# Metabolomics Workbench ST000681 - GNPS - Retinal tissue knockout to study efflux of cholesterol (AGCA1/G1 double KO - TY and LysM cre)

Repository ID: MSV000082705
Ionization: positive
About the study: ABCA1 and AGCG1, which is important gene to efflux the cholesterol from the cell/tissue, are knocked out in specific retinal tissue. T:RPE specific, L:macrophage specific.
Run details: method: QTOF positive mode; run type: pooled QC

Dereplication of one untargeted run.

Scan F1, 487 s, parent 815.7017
124.999;29 C2H6O4P+, 184.073;407 C5H15NO4P+, 184.856;34, 184.963;20, 185.065;28, 185.168;19, 758.585;22, 797.692;129 C47H94N2O5P+ (H2O lost), 813.105;70, 815.701;999 C47H96N2O6P+ (precursor)
Identity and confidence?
sphingomyelin; SM 42:1;O2; C47H95N2O6P; [M+H]+.

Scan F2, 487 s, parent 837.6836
654.615;194, 778.608;422 C44H86NNaO6P+ (C3H9N lost), 815.701;42, 820.674;47, 835.012;22, 837.681;999 C47H95N2NaO6P+ (precursor)
What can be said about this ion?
Lipid SM 42:1;O2 (C47H95N2O6P, [M+Na]+); chains and positions are not fixed.

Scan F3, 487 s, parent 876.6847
184.072;151 C5H15NO4P+, 654.616;36 C44H80NO2+, 778.609;75 C46H85NO6P+ (C6H10O lost), 817.601;15, 818.701;48, 837.683;121, 841.713;182, 851.674;244 C50H94NO7P+•, 876.684;999 C52H95NO7P+ (precursor)
Which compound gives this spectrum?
Level 3: PC O-44:6 | C52H94NO7P | [M+H]+.

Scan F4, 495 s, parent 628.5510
355.285;302 C21H39O4+, 383.315;278 C23H43O4+, 411.347;340 C25H47O4+, 439.376;214 C27H51O4+, 467.408;250 C29H55O4+, 495.441;76 C31H59O4+, 523.470;49 C33H63O4+, 551.505;30 C35H67O4+ (C2H7NO2 lost), 593.544;158, 628.551;999 C37H74NO6+ (precursor)
Which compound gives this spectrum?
Lipid: TG 34:0 (C37H70O6, [M+NH4]+).

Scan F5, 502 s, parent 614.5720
149.023;164, 313.274;125 C19H37O3+, 341.305;125 C21H41O3+, 391.285;52, 579.535;999 C37H71O4+ (H2O + NH3 lost), 614.573;123 C37H76NO5+ (precursor)
What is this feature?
Best ion formula, uncertain: C37H76NO5+.

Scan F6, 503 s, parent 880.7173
184.072;178 C5H15NO4P+, 264.268;62 C18H34N+, 579.532;170 C37H71O4+, 580.534;117, 604.605;42, 632.629;117, 695.546;49, 794.684;232, 812.646;315 C51H89O5P+•, 880.715;999 C52H99NO7P+ (precursor)
Annotation?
[M+H]+ of PC O-44:4, C52H98NO7P (rule-based lipid annotation).

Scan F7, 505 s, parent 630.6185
252.267;52 C17H34N+, 264.268;526 C18H34N+, 282.279;80 C18H36NO+, 413.266;30, 478.388;137, 612.605;106 C42H78NO+ (H2O lost), 630.619;999
Annotation?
Composition C42H80NO2+; not identified further.

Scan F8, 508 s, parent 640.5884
339.289;108 C21H39O3+, 341.304;124 C21H41O3+, 605.551;999 C39H73O4+ (H2O + NH3 lost), 623.600;59, 640.587;176 C39H78NO5+ (precursor)
Best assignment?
Ion C39H78NO5+, likely [M+NH4]+ of C39H74O5; structure open.

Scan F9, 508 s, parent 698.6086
295.226;118 C18H31O3+, 369.352;999 C27H45+, 605.551;174 C39H73O4+ (C6H7N lost), 645.550;902, 663.570;144 C45H75O3+ (H2O + NH3 lost), 698.610;751 C45H80NO4+ (precursor)
What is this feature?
Composition C45H80NO4+; not identified further. Likely class: Steroids and steroid derivatives.

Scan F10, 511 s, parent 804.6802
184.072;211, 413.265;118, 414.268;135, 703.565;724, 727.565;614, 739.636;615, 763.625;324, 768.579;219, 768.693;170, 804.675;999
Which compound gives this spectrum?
Unknown.

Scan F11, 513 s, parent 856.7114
184.072;247 C5H15NO4P+, 299.059;42, 503.101;33, 671.610;190 C41H84O4P+, 721.504;33, 743.552;23, 758.224;366, 758.568;230, 782.571;293, 856.714;999 C50H99NO7P+ (precursor)
Which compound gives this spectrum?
Lipid: PC O-42:2 (C50H98NO7P, [M+H]+).

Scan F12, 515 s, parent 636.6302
264.268;362 C18H34N+, 282.278;53 C18H36NO+, 301.141;56, 588.607;45 C40H78NO+ (CH4O2 lost), 600.606;88 C41H78NO+ (2 H2O lost), 606.619;284 C40H80NO2+ (CH2O lost), 618.619;999 C41H80NO2+ (H2O lost), 624.630;308, 636.630;277 C41H82NO3+ (precursor)
What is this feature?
Head-group and chain ions give ceramide: Cer 18:1;O2/23:0, C41H81NO3, [M+H]+. Double-bond positions are not determined.

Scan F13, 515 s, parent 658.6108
264.269;149 C18H34N+, 282.277;25 C18H36NO+, 440.382;35, 441.385;42, 600.606;36, 606.614;43, 618.620;314 C41H80NO2+ (HNaO lost), 624.624;52, 636.630;69, 658.611;999 C41H81NNaO3+ (precursor)
Which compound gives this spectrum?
Ion C41H81NNaO3+, likely [M+Na]+ of C41H81NO3; structure open. Likely class: Sphingolipids.

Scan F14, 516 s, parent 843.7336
184.073;316 C5H15NO4P+, 579.533;310, 670.611;54, 673.629;50, 684.631;125, 694.548;40, 694.680;299, 720.707;62, 839.670;478, 843.735;999 C49H100N2O6P+ (precursor)
Best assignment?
[M+H]+ of SM 44:1;O2, C49H99N2O6P (rule-based lipid annotation).

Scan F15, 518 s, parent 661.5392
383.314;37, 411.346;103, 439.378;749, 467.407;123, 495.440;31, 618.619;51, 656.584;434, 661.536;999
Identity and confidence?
Best ion formula, uncertain: C39H74NaO6+.

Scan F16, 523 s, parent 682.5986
383.316;255 C23H43O4+, 409.330;98 C25H45O4+, 465.396;236 C29H53O4+, 493.423;152 C31H57O4+, 521.457;148 C33H61O4+, 645.444;280, 645.637;185, 663.454;149, 663.549;123, 682.600;999 C41H80NO6+ (precursor)
What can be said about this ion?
Level 3: TG 38:1 | C41H76O6 | [M+NH4]+. Only the total of carbons and double bonds is known.

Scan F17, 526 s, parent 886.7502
571.474;48 C37H63O4+, 573.489;55 C37H65O4+, 575.503;73 C37H67O4+, 595.470;92, 597.491;56, 687.552;226 C43H75O6+, 758.571;442, 851.712;999 C55H95O6+ (H2O + NH3 lost), 886.746;601 C55H100NO7+ (precursor)
Which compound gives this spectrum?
Best ion formula, uncertain: C55H100NO7+.

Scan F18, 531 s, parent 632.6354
252.268;54 C17H34N+, 264.268;472 C18H34N+, 282.279;85 C18H36NO+, 301.142;23, 368.389;20 C24H50NO+, 602.621;33 C41H80NO+ (CH2O lost), 607.566;28, 614.624;128 C42H80NO+ (H2O lost), 632.633;999 C42H82NO2+ (precursor)
Best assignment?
Composition C42H82NO2+; not identified further.

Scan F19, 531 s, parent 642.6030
252.269;98 C17H34N+, 264.269;999 C18H34N+, 282.280;178 C18H36NO+, 341.303;79 C21H41O3+, 602.626;44, 607.565;386 C39H75O4+ (H2O + NH3 lost), 614.627;130, 632.635;986, 642.605;63 C39H80NO5+ (precursor)
What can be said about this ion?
Composition C39H80NO5+; not identified further. Likely class: Glycerolipids.

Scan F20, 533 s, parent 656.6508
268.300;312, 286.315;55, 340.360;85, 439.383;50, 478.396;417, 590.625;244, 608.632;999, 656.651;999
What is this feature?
Not annotated.
